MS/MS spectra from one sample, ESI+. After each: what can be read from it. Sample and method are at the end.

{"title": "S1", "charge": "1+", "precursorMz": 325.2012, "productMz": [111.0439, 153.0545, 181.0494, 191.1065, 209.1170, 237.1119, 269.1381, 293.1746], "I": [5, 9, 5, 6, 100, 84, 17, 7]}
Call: Best ion formula, uncertain: C18H29O5+. RT = 599 s.
Peak formulas, by exact mass: 111.0439 C6H7O2+ | 153.0545 C8H9O3+ | 181.0494 C9H9O4+ | 191.1065 C12H15O2+ | 209.1170 C12H17O3+ | 237.1119 C13H17O4+ loss of C5H12O | 269.1381 C14H21O5+ loss of C4H8 | 293.1746 C17H25O4+ loss of CH4O

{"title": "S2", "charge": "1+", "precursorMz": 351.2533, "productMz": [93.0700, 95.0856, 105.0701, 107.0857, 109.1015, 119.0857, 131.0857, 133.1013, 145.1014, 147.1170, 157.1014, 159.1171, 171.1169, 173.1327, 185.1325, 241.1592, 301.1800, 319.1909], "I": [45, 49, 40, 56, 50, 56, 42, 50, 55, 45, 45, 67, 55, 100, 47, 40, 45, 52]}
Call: Ion C21H35O4+, likely [M+H]+ of C21H34O4; structure open. RT = 599 s.
Peak formulas, by exact mass: 93.0700 C7H9+ | 95.0856 C7H11+ | 105.0701 C8H9+ | 107.0857 C8H11+ | 109.1015 C8H13+ | 119.0857 C9H11+ | 131.0857 C10H11+ | 133.1013 C10H13+ | 145.1014 C11H13+ | 147.1170 C11H15+ | 157.1014 C12H13+ | 159.1171 C12H15+ | 171.1169 C13H15+ | 173.1327 C13H17+ | 185.1325 C14H17+

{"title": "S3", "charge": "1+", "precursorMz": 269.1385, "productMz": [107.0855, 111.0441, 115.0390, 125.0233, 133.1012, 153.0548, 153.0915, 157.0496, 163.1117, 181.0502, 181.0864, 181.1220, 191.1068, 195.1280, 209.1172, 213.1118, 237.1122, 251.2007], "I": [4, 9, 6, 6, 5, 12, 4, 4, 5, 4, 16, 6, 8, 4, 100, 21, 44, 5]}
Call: Ion C14H21O5+, likely [M+H]+ of C14H20O5; structure open. RT = 600 s.
Peak formulas, by exact mass: 107.0855 C8H11+ | 111.0441 C6H7O2+ | 115.0390 C5H7O3+ | 125.0233 C6H5O3+ | 133.1012 C10H13+ | 153.0548 C8H9O3+ | 153.0915 C9H13O2+ | 157.0496 C7H9O4+ | 163.1117 C11H15O+ | 181.0502 C9H9O4+ loss of C5H12O | 181.0864 C10H13O3+ loss of C4H8O2 | 181.1220 C11H17O2+ loss of C3H4O3 | 191.1068 C12H15O2+ loss of C2H6O3 | 209.1172 C12H17O3+ loss of C2H4O2 | 213.1118 C11H17O4+ loss of C3H4O | 237.1122 C13H17O4+ loss of CH4O

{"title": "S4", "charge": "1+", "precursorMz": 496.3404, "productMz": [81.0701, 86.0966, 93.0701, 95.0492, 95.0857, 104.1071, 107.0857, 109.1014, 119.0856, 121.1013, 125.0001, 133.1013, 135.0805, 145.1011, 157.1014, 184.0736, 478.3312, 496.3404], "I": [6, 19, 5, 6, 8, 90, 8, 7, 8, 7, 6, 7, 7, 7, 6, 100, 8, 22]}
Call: [M+H]+ of LPC 16:0, C24H50NO7P (rule-based lipid annotation). Branching and the place of the chain on the backbone are not determined. RT = 603 s.
Peak formulas, by exact mass: 81.0701 C6H9+ | 86.0966 C5H12N+ | 93.0701 C7H9+ | 95.0492 C6H7O+ | 95.0857 C7H11+ | 104.1071 C5H14NO+ | 107.0857 C8H11+ | 109.1014 C8H13+ | 119.0856 C9H11+ | 121.1013 C9H13+ | 125.0001 C2H6O4P+ | 133.1013 C10H13+ | 135.0805 C9H11O+ | 145.1011 C11H13+ | 157.1014 C12H13+ | 184.0736 C5H15NO4P+ | 496.3404 C24H51NO7P+ precursor

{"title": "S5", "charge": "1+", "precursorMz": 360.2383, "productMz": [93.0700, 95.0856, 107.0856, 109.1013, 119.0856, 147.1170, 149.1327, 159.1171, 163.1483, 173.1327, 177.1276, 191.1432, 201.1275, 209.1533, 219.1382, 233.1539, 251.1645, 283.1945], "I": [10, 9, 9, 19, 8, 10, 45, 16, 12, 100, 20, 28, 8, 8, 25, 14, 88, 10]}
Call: Ion C18H34NO6+, likely [M+NH4]+ of C18H30O6; structure open. RT = 606 s.
Peak formulas, by exact mass: 93.0700 C7H9+ | 95.0856 C7H11+ | 107.0856 C8H11+ | 109.1013 C8H13+ | 119.0856 C9H11+ | 147.1170 C11H15+ | 149.1327 C11H17+ | 159.1171 C12H15+ | 163.1483 C12H19+ | 173.1327 C13H17+ | 177.1276 C12H17O+ | 191.1432 C13H19O+ | 209.1533 C13H21O2+ | 233.1539 C15H21O2+ | 251.1645 C15H23O3+

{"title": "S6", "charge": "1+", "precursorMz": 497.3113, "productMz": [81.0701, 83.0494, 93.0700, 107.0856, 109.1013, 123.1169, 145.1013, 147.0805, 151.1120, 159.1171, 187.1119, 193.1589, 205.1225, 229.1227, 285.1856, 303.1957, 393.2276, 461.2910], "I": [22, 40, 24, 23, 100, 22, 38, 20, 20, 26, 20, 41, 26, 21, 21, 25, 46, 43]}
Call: Ion formula C27H45O8+; adduct and structure open. RT = 610 s.
Peak formulas, by exact mass: 81.0701 C6H9+ | 83.0494 C5H7O+ | 93.0700 C7H9+ | 107.0856 C8H11+ | 109.1013 C8H13+ | 123.1169 C9H15+ | 145.1013 C11H13+ | 147.0805 C10H11O+ | 151.1120 C10H15O+ | 159.1171 C12H15+ | 187.1119 C13H15O+ | 193.1589 C13H21O+ | 205.1225 C13H17O2+ | 229.1227 C15H17O2+ | 303.1957 C19H27O3+ | 393.2276 C22H33O6+ | 461.2910 C27H41O6+ loss of 2 H2O

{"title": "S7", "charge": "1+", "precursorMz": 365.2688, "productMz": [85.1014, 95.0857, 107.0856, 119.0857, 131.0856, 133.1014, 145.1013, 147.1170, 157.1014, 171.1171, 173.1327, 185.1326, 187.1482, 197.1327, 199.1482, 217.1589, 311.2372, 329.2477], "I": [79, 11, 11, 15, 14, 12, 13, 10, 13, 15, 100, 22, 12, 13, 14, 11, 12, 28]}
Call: Ion formula C22H37O4+; adduct and structure open. RT = 613 s.
Peak formulas, by exact mass: 85.1014 C6H13+ | 95.0857 C7H11+ | 107.0856 C8H11+ | 119.0857 C9H11+ | 131.0856 C10H11+ | 133.1014 C10H13+ | 145.1013 C11H13+ | 147.1170 C11H15+ | 157.1014 C12H13+ | 171.1171 C13H15+ | 173.1327 C13H17+ | 185.1326 C14H17+ | 187.1482 C14H19+ | 197.1327 C15H17+ | 199.1482 C15H19+ | 217.1589 C15H21O+ | 311.2372 C22H31O+ loss of 3 H2O | 329.2477 C22H33O2+ loss of 2 H2O

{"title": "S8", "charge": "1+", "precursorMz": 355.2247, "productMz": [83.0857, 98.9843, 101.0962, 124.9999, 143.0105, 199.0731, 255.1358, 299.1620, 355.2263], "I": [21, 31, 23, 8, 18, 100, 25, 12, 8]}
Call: Ion C16H36O6P+, likely [M+H]+ of C16H35O6P; structure open. Class: Organic phosphoric acids and derivatives. RT = 614 s.
Candidates for C16H35O6P [M+H]+, with the chance of each: CCCCOCCOP(=O)(OCCCC)OCCOCCCC (in silico): 0.22 | none of these: 0.78
Peak formulas, by exact mass: 83.0857 C6H11+ | 98.9843 H4O4P+ | 101.0962 C6H13O+ | 124.9999 C2H6O4P+ | 143.0105 C2H8O5P+ | 199.0731 C6H16O5P+ | 255.1358 C10H24O5P+ | 299.1620 C12H28O6P+ loss of C4H8 | 355.2263 C16H36O6P+ precursor

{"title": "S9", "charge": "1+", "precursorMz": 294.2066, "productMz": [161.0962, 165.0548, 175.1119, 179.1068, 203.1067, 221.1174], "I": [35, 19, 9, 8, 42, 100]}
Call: Ion formula C17H28NO3+; adduct and structure open. Class: Benzene and substituted derivatives. RT = 616 s.
Peak formulas, by exact mass: 161.0962 C11H13O+ | 165.0548 C9H9O3+ | 175.1119 C12H15O+ | 179.1068 C11H15O2+ | 221.1174 C13H17O3+ loss of C4H11N

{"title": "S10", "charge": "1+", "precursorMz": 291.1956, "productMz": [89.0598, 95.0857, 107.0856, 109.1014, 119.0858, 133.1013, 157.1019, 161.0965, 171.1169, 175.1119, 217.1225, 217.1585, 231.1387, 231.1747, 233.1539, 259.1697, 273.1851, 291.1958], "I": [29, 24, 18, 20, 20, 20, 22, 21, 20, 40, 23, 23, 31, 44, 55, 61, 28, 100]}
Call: Ion formula C18H27O3+; adduct and structure open. RT = 617 s.
Peak formulas, by exact mass: 95.0857 C7H11+ | 107.0856 C8H11+ | 109.1014 C8H13+ | 119.0858 C9H11+ | 133.1013 C10H13+ | 157.1019 C12H13+ | 161.0965 C11H13O+ | 171.1169 C13H15+ | 175.1119 C12H15O+ | 217.1225 C14H17O2+ loss of C4H10O | 217.1585 C15H21O+ loss of C3H6O2 | 231.1387 C15H19O2+ loss of C3H8O | 231.1747 C16H23O+ loss of C2H4O2 | 233.1539 C15H21O2+ loss of C3H6O | 259.1697 C17H23O2+ loss of CH4O | 273.1851 C18H25O2+ loss of H2O | 291.1958 C18H27O3+ precursor

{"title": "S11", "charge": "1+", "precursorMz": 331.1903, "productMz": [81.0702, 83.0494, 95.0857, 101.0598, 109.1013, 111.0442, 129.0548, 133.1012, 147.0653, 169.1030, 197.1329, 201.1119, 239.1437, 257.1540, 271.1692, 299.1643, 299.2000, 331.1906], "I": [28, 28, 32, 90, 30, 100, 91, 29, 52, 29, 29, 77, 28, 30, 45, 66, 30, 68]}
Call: Ion formula C20H27O4+; adduct and structure open. RT = 620 s.
Peak formulas, by exact mass: 81.0702 C6H9+ | 83.0494 C5H7O+ | 95.0857 C7H11+ | 101.0598 C5H9O2+ | 109.1013 C8H13+ | 111.0442 C6H7O2+ | 129.0548 C6H9O3+ | 133.1012 C10H13+ | 147.0653 C6H11O4+ | 197.1329 C15H17+ | 201.1119 C10H17O4+ | 239.1437 C17H19O+ loss of C3H8O3 | 257.1540 C17H21O2+ loss of C3H6O2 | 271.1692 C18H23O2+ loss of C2H4O2 | 299.1643 C19H23O3+ loss of CH4O | 331.1906 C20H27O4+ precursor

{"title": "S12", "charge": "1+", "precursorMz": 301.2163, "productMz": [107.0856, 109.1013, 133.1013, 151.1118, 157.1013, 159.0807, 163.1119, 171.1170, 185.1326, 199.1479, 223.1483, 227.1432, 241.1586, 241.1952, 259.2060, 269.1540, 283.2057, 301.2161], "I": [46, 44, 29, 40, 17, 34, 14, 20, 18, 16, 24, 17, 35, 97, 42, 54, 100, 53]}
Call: Ion formula C20H29O2+; adduct and structure open. RT = 625 s.
Peak formulas, by exact mass: 107.0856 C8H11+ | 109.1013 C8H13+ | 133.1013 C10H13+ | 151.1118 C10H15O+ | 157.1013 C12H13+ | 159.0807 C11H11O+ | 163.1119 C11H15O+ | 171.1170 C13H15+ | 185.1326 C14H17+ | 199.1479 C15H19+ | 223.1483 C17H19+ loss of C3H10O2 | 227.1432 C16H19O+ loss of C4H10O | 241.1586 C17H21O+ loss of C3H8O | 241.1952 C18H25+ loss of C2H4O2 | 259.2060 C18H27O+ loss of C2H2O | 283.2057 C20H27O+ loss of H2O | 301.2161 C20H29O2+ precursor

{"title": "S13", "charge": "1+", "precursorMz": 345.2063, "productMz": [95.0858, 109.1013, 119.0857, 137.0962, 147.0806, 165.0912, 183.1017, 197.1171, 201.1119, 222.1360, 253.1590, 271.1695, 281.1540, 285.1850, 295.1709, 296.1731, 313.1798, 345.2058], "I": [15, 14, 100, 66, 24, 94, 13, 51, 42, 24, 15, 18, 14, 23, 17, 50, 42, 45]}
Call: Ion formula C21H29O4+; adduct and structure open. RT = 629 s.
Peak formulas, by exact mass: 95.0858 C7H11+ | 109.1013 C8H13+ | 119.0857 C9H11+ | 137.0962 C9H13O+ | 147.0806 C10H11O+ | 165.0912 C10H13O2+ | 183.1017 C10H15O3+ | 197.1171 C11H17O3+ | 201.1119 C10H17O4+ | 253.1590 C18H21O+ loss of C3H8O3 | 271.1695 C18H23O2+ loss of C3H6O2 | 281.1540 C19H21O2+ loss of C2H8O2 | 285.1850 C19H25O2+ loss of C2H4O2 | 313.1798 C20H25O3+ loss of CH4O | 345.2058 C21H29O4+ precursor

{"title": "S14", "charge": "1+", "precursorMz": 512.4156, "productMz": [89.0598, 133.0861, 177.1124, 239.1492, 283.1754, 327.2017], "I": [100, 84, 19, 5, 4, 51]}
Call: Ion C26H58NO8+, likely [M+NH4]+ of C26H54O8; structure open. Class: Organooxygen compounds. RT = 629 s.
Candidates for C26H54O8 [M+NH4]+, with the chance of each: Dodecylheptaglycol, CCCCCCCCCCCCOCCOCCOCCOCCOCCOCCOCCO: 0.30 | CCCCCCCCCCC(C)OCCOCCOCCOCCOCCOCCOCCO (in silico): 0.05 | none of these: 0.65
Peak formulas, by exact mass: 89.0598 C4H9O2+ | 133.0861 C6H13O3+ | 177.1124 C8H17O4+ | 239.1492 C10H23O6+ | 283.1754 C12H27O7+ | 327.2017 C14H31O8+

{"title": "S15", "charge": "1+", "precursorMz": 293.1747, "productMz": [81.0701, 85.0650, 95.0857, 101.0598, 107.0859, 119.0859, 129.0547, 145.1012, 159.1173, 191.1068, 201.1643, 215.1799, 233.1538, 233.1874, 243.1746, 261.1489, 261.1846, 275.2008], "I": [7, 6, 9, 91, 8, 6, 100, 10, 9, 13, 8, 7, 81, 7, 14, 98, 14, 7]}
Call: Ion C17H25O4+, likely [M+H]+ of C17H24O4; structure open. RT = 632 s.
Candidates for C17H24O4 [M+H]+, with the chance of each: COC(=O)CCCC(=O)c1cc(C(C)C)c(OC)cc1C: 0.11 | methyl 5-(4-ethoxy-2,3,6-trimethylphenyl)-5-oxopentanoate, CCOc1cc(C)c(C(=O)CCCC(=O)OC)c(C)c1C: 0.06 | none of these: 0.83
Peak formulas, by exact mass: 81.0701 C6H9+ | 85.0650 C5H9O+ | 95.0857 C7H11+ | 101.0598 C5H9O2+ | 107.0859 C8H11+ | 119.0859 C9H11+ | 129.0547 C6H9O3+ | 145.1012 C11H13+ | 159.1173 C12H15+ | 191.1068 C12H15O2+ | 201.1643 C15H21+ loss of C2H4O4 | 215.1799 C16H23+ loss of CH2O4 | 233.1538 C15H21O2+ loss of C2H4O2 | 261.1489 C16H21O3+ loss of CH4O

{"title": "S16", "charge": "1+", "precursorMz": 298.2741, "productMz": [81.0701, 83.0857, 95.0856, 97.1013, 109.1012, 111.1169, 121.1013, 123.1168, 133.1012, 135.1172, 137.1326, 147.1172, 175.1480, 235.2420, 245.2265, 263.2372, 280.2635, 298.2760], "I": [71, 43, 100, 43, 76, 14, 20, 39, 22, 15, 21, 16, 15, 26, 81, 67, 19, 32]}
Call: Ion formula C18H36NO2+; adduct and structure open. Class: Fatty Acyls. RT = 632 s.
Peak formulas, by exact mass: 81.0701 C6H9+ | 83.0857 C6H11+ | 95.0856 C7H11+ | 97.1013 C7H13+ | 109.1012 C8H13+ | 111.1169 C8H15+ | 121.1013 C9H13+ | 123.1168 C9H15+ | 133.1012 C10H13+ | 135.1172 C10H15+ | 137.1326 C10H17+ | 147.1172 C11H15+ | 235.2420 C17H31+ loss of CH5NO2 | 245.2265 C18H29+ loss of 2 H2O + NH3 | 263.2372 C18H31O+ loss of H2O + NH3 | 280.2635 C18H34NO+ loss of H2O | 298.2760 C18H36NO2+ precursor

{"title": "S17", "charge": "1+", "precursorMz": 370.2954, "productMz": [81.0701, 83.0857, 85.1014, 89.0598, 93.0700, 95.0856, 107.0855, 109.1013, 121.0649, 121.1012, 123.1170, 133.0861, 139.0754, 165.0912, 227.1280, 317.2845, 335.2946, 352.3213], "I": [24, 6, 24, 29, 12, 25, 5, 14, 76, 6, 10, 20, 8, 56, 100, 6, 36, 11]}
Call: Ion C21H40NO4+, likely [M+NH4]+ of C21H36O4; structure open. Class: Phenol ethers. RT = 634 s.
Candidates for C21H36O4 [M+NH4]+, with the chance of each: CCCCCCC(C)(C)c1ccc(OCCOCCOCCO)cc1: 0.29 | none of these: 0.71
Peak formulas, by exact mass: 81.0701 C6H9+ | 83.0857 C6H11+ | 85.1014 C6H13+ | 93.0700 C7H9+ | 95.0856 C7H11+ | 107.0855 C8H11+ | 109.1013 C8H13+ | 121.0649 C8H9O+ | 121.1012 C9H13+ | 123.1170 C9H15+ | 139.0754 C8H11O2+ | 165.0912 C10H13O2+ | 227.1280 C12H19O4+

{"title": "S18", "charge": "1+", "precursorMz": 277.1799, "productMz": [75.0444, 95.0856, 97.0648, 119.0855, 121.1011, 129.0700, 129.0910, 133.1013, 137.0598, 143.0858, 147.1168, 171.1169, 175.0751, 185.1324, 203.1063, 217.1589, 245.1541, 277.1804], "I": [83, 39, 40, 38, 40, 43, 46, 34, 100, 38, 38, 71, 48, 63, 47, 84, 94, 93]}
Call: Ion formula C17H25O3+; adduct and structure open. RT = 635 s.
Peak formulas, by exact mass: 75.0444 C3H7O2+ | 95.0856 C7H11+ | 97.0648 C6H9O+ | 119.0855 C9H11+ | 121.1011 C9H13+ | 129.0700 C10H9+ | 129.0910 C7H13O2+ | 133.1013 C10H13+ | 137.0598 C8H9O2+ | 143.0858 C11H11+ | 147.1168 C11H15+ | 171.1169 C13H15+ | 175.0751 C11H11O2+ | 185.1324 C14H17+ loss of C3H8O3 | 203.1063 C13H15O2+ loss of C4H10O | 217.1589 C15H21O+ loss of C2H4O2 | 245.1541 C16H21O2+ loss of CH4O | 277.1804 C17H25O3+ precursor

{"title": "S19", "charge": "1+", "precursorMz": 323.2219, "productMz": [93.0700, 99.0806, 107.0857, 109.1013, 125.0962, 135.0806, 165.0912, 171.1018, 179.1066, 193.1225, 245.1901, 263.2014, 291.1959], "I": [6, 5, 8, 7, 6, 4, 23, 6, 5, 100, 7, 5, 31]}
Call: Ion C19H31O4+, likely [M+H]+ of C19H30O4; structure open. RT = 640 s.
Peak formulas, by exact mass: 93.0700 C7H9+ | 99.0806 C6H11O+ | 107.0857 C8H11+ | 109.1013 C8H13+ | 125.0962 C8H13O+ | 135.0806 C9H11O+ | 165.0912 C10H13O2+ | 171.1018 C9H15O3+ | 179.1066 C11H15O2+ | 193.1225 C12H17O2+ | 245.1901 C17H25O+ loss of C2H6O3 | 263.2014 C17H27O2+ loss of C2H4O2 | 291.1959 C18H27O3+ loss of CH4O

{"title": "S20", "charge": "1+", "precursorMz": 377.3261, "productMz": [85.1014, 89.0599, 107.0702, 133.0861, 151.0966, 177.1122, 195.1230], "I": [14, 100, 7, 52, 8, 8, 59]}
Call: Ion C21H45O5+, likely [M+H]+ of C21H44O5; structure open. Class: Organooxygen compounds. RT = 655 s.
Candidates for C21H44O5 [M+H]+, with the chance of each: 2-[2-[2-(2-tridecoxyethoxy)ethoxy]ethoxy]ethanol, CCCCCCCCCCCCCOCCOCCOCCOCCO: 0.43 | 2-[2-[2-[2-(11-methyldodecoxy)ethoxy]ethoxy]ethoxy]ethanol, CC(C)CCCCCCCCCCOCCOCCOCCOCCO: 0.05 | none of these: 0.52
Peak formulas, by exact mass: 85.1014 C6H13+ | 107.0702 C4H11O3+ | 151.0966 C6H15O4+ | 195.1230 C8H19O5+

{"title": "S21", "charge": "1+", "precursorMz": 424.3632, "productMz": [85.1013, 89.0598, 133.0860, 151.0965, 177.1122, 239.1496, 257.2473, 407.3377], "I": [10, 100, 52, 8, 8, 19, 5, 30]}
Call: Laureth-5, CCCCCCCCCCCCOCCOCCOCCOCCOCCO or a close isomer (C22H46O6, [M+NH4]+). Class: Organooxygen compounds. RT = 711 s.
Candidates for C22H46O6 [M+NH4]+, with the chance of each: Laureth-5, CCCCCCCCCCCCOCCOCCOCCOCCOCCO: 0.41 | none of these: 0.59
Peak formulas, by exact mass: 85.1013 C6H13+ | 151.0965 C6H15O4+ | 239.1496 C10H23O6+ | 407.3377 C22H47O6+ loss of NH3

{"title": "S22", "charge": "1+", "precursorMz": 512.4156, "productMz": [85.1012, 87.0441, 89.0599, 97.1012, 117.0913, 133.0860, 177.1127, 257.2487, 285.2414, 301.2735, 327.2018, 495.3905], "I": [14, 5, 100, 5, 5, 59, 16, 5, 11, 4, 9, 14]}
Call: Ion formula C26H58NO8+; adduct and structure open. Class: Organooxygen compounds. RT = 718 s.
Peak formulas, by exact mass: 85.1012 C6H13+ | 87.0441 C4H7O2+ | 89.0599 C4H9O2+ | 97.1012 C7H13+ | 117.0913 C6H13O2+ | 133.0860 C6H13O3+ | 177.1127 C8H17O4+ | 257.2487 C16H33O2+ | 327.2018 C14H31O8+ | 495.3905 C26H55O8+ loss of NH3

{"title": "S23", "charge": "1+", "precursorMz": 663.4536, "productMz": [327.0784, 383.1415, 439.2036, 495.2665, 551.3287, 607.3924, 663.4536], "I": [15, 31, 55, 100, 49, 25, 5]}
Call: Neutral formula C42H63O4P ([M+H]+); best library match Tris(2,4-di-tert-butylphenyl)phosphate, SMILES c1(OP(=O)(Oc2ccc(C(C)(C)C)cc2C(C)(C)C)Oc2ccc(C(C)(C)C)cc2C(C)(C)C)ccc(C(C)(C)C)cc1C(C)(C)C. Regioisomers cannot be ruled out by MS2. Compound class: Organic acids and derivatives > Organic phosphoric acids and derivatives. RT = 731 s.
Peak formulas, by exact mass: 383.1415 C22H24O4P+ | 439.2036 C26H32O4P+ | 495.2665 C30H40O4P+ | 551.3287 C34H48O4P+ | 607.3924 C38H56O4P+ loss of C4H8 | 663.4536 C42H64O4P+ precursor

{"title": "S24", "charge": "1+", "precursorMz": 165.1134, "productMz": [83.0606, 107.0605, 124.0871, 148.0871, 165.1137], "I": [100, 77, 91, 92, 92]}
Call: Ion formula C8H13N4+; adduct and structure open. RT = 779 s.
Peak formulas, by exact mass: 83.0606 C4H7N2+ loss of C4H6N2 | 107.0605 C6H7N2+ loss of C2H6N2 | 124.0871 C6H10N3+ loss of C2H3N | 148.0871 C8H10N3+ loss of NH3 | 165.1137 C8H13N4+ precursor

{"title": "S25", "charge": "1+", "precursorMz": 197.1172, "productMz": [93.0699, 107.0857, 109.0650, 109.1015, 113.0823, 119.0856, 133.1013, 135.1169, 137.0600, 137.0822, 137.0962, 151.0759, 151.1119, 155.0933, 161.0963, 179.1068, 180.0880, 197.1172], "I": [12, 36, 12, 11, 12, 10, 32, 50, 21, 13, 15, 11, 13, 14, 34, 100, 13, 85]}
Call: C11H16O3, [M+H]+: Loliolide or an isomer (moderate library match). CC1(C)CC(O)CC2(C)OC(=O)C=C12. (Benzofurans). RT = 900 s.
Peak formulas, by exact mass: 93.0699 C7H9+ | 107.0857 C8H11+ loss of C3H6O3 | 109.0650 C7H9O+ loss of C4H8O2 | 109.1015 C8H13+ loss of C3H4O3 | 119.0856 C9H11+ loss of C2H6O3 | 133.1013 C10H13+ loss of CH2O2 + H2O | 135.1169 C10H15+ loss of CH2O3 | 137.0600 C8H9O2+ loss of C3H8O | 137.0962 C9H13O+ loss of C2H4O2 | 151.0759 C9H11O2+ loss of C2H6O | 151.1119 C10H15O+ loss of CH2O2 | 161.0963 C11H13O+ loss of 2 H2O | 179.1068 C11H15O2+ loss of H2O | 197.1172 C11H17O3+ precursor

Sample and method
Source given for the study: Ocean Environmental Samples
Instrument: Q Exactive
Study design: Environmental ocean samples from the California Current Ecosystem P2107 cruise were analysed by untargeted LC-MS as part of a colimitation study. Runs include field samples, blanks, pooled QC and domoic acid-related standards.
Method: Q Exactive
Project: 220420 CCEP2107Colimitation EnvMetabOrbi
